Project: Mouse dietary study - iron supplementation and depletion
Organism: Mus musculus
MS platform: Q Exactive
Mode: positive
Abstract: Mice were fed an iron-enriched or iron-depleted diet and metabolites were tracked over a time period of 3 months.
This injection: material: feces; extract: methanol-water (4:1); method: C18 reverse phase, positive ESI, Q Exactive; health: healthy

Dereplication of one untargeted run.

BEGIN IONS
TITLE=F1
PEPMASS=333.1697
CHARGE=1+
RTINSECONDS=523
81.071 32 C6H9+
93.070 28 C7H9+
95.086 87 C7H11+
128.954 32
139.112 33 C9H15O+
149.060 30 C9H9O2+
151.075 179 C9H11O2+
165.092 75 C10H13O2+
175.075 26 C11H11O2+
177.055 209 C10H9O3+
177.091 51 C11H13O2+
179.071 41 C10H11O3+
189.091 86 C12H13O2+
191.107 62 C12H15O2+
195.066 239 C10H11O4+
203.071 39 C12H11O3+
203.107 69 C13H15O2+
205.087 44 C12H13O3+
217.087 146 C13H13O3+
219.102 30 C13H15O3+
231.100 26
235.097 38 C13H15O4+ (C6H10O lost)
241.123 26 C16H17O2+ (C3H8O3 lost)
269.154 60 C18H21O2+ (CH2O2 + H2O lost)
287.165 71 C18H23O3+ (CH2O2 lost)
297.150 41 C19H21O3+ (2 H2O lost)
315.159 233 C19H23O4+ (H2O lost)
333.170 999 C19H25O5+ (precursor)
END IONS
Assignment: Ion formula C19H25O5+; adduct and structure open.

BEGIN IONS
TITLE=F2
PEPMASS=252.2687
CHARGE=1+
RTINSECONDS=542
76.028 37
81.071 120 C6H9+
83.086 32 C6H11+
92.872 30
95.086 123 C7H11+
109.102 52 C8H13+
252.269 999 C17H34N+ (precursor)
END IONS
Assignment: Ion formula C17H34N+; adduct and structure open.

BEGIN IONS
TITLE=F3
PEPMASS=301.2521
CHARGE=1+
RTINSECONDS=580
81.071 99 C6H9+
83.086 51 C6H11+
85.065 49 C5H9O+
95.086 122 C7H11+
107.086 89 C8H11+
109.102 111 C8H13+
119.086 82 C9H11+
121.102 118 C9H13+
133.101 91 C10H13+
135.117 139 C10H15+
145.101 63 C11H13+
147.117 192 C11H15+
149.133 112 C11H17+
159.117 83 C12H15+
161.133 148 C12H17+
163.148 72 C12H19+
173.133 143 C13H17+
175.148 88 C13H19+
179.143 59 C12H19O+
187.148 111 C14H19+
189.165 68 C14H21+
201.164 146 C15H21+
213.165 53 C16H21+ (C5H12O lost)
227.179 79 C17H23+ (C4H10O lost)
255.211 75 C19H27+ (C2H6O lost)
257.227 60 C19H29+ (C2H4O lost)
283.242 999 C21H31+ (H2O lost)
301.253 523 C21H33O+ (precursor)
END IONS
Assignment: Ion formula C21H33O+; adduct and structure open.
Chance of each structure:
  CC=C1CCC2C3CC=C4CC(O)CCC4(C)C3CC(C)C12 as [M+H]+ (0.05)
  3alpha-hydroxy-5alpha-pregnan-20-one, CC(=O)C1CCC2C3CCC4CC(O)CCC4(C)C3CCC12C as [M+H-H2O]+ (0.04)
  CC12CCC(O)CC1=CCC1C2CCC2(C)C1CCC21CC1 as [M+H]+ (0.04)
  CC=C1CCC2C3CC=C4CC(O)CCC4(C)C3CCC12C as [M+H]+ (0.03)
  something else (0.84)

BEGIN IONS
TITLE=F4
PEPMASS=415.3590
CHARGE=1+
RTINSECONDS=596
81.071 32
85.029 123 C4H5O2+
86.033 27
89.061 23
95.086 34
109.102 46 C8H13+
111.118 33
123.081 24
151.076 999 C9H11O2+
165.092 65 C10H13O2+
177.091 95 C11H13O2+
191.107 302 C12H15O2+
205.123 86 C13H17O2+
272.158 27
347.247 21
415.364 122
END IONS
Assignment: Ion formula C28H47O2+; adduct and structure open.
Chance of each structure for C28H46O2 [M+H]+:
  CC(C)=CCCC(C)CCCC(C)CCCC1(C)CCc2cc(O)c(C)c(C)c2O1 (0.07)
  CC(C)=CCCC(C)CCCC(C)CCCC1(C)CCc2c(C)c(O)cc(C)c2O1 (0.07)
  something else (0.86)

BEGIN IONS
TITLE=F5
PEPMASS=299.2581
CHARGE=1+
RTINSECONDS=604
79.055 153
81.071 999 C6H9+
83.086 557 C6H11+
85.102 137 C6H13+
91.055 110 C7H7+
95.086 625 C7H11+
97.102 683 C7H13+
107.086 283 C8H11+
109.102 456 C8H13+
111.117 322 C8H15+
119.086 149 C9H11+
121.102 166 C9H13+
123.117 481 C9H15+
125.133 119 C9H17+
133.101 249 C10H13+
135.117 115 C10H15+
137.133 137 C10H17+
141.128 810 C9H17O+
147.117 155 C11H15+
151.112 103 C10H15O+
161.133 163 C12H17+
165.128 110
175.149 125
245.227 364 C18H29+ (3 H2O lost)
253.252 188
263.237 290 C18H31O+ (2 H2O lost)
281.248 127 C18H33O2+ (H2O lost)
299.258 978 C18H35O3+ (precursor)
END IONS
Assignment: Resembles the [M+H]+ spectrum of FA 18:2 (m/z 281.2475); the precursor differs by +H2O. Ion formula C18H35O3+. Reads as water added: a hydrated form, or a less dehydrated ion of the same compound. The formula is firmer than the structure.

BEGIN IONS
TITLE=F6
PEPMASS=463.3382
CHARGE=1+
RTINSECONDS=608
81.070 234 C6H9+
83.087 56 C6H11+
93.071 51 C7H9+
95.086 267 C7H11+
107.086 57 C8H11+
109.102 182 C8H13+
119.086 53 C9H11+
121.102 77 C9H13+
123.118 135 C9H15+
137.133 114 C10H17+
149.096 49 C10H13O+
151.075 812 C9H11O2+
165.091 999 C10H13O2+
166.095 78
167.071 682 C9H11O3+
177.092 113 C11H13O2+
179.071 79 C10H11O3+
187.112 47 C13H15O+
189.092 105 C12H13O2+
191.107 274 C12H15O2+
203.108 72
205.123 223 C13H17O2+
207.102 117 C12H15O3+
329.248 60 C22H33O2+
409.310 67
427.317 211 C23H43N2O5+ (2 H2O lost)
445.329 404 C23H45N2O6+ (H2O lost)
463.341 122 C23H47N2O7+ (precursor)
END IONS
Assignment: Formula only (level 4): C23H46N2O7, [M+H]+.

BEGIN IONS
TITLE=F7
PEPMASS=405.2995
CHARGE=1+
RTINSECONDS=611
123.081 25
151.076 999 C9H11O2+
175.112 30
177.091 41 C11H13O2+
191.107 260 C12H15O2+
205.123 67 C13H17O2+
328.014 68
387.289 79
405.294 49
END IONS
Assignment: Ion formula C25H41O4+; adduct and structure open. Likely class: Prenol lipids.

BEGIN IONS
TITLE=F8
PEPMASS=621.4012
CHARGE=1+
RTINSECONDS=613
81.070 44 C6H9+
83.086 48 C6H11+
85.029 36
95.086 28
97.102 31
109.102 28
111.117 27
113.024 21
126.092 21
141.018 116 C6H5O4+
149.096 53 C10H13O+
163.112 66 C11H15O+
165.091 999 C10H13O2+
175.112 26
177.091 46 C11H13O2+
191.107 41 C12H15O2+
199.112 29
203.107 53 C13H15O2+
205.122 112 C13H17O2+
219.139 27
427.359 55 C29H47O2+
445.368 154 C29H49O3+
END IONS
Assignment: Ion formula C35H57O9+; adduct and structure open.
